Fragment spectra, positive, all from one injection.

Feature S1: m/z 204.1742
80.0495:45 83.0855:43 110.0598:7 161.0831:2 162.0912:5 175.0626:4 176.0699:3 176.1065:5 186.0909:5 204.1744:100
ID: Composition C14H22N+; not identified further. Class: Pyridines and derivatives. Estimated probability 0.98. It comes off at 179 s.
Candidates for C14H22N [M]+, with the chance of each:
CC(C)=CCCC(C)C[n+]1ccccc1 (in silico) (10%)
none of these (90%)
Fragment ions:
80.0495 C5H6N+
83.0855 C6H11+
204.1744 C14H22N+ precursor

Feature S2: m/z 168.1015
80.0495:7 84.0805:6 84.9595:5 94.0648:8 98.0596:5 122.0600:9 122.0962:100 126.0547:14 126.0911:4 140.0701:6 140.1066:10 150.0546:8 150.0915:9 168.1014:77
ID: Composition C9H14NO2+; not identified further. Estimated probability 0.98. It comes off at 181 s.
Fragment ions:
80.0495 C5H6N+
84.0805 C5H10N+
94.0648 C6H8N+
98.0596 C5H8NO+
122.0600 C7H8NO+
122.0962 C8H12N+
126.0547 C6H8NO2+
126.0911 C7H12NO+
140.0701 C7H10NO2+
140.1066 C8H14NO+
150.0915 C9H12NO+
168.1014 C9H14NO2+ precursor

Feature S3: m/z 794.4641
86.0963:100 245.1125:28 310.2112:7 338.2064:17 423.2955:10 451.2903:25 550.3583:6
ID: Unknown. It comes off at 181 s.

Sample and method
Instrument: Q Exactive
Study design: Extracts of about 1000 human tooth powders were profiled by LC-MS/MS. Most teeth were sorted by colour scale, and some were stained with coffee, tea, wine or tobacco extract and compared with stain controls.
This injection: method: C18 reverse phase, ESI positive, Q Exactive; run type: standard; material: coffee stain extract; extract: methanol-water (1:1)
Study: phase2 1000 teeth
Accession: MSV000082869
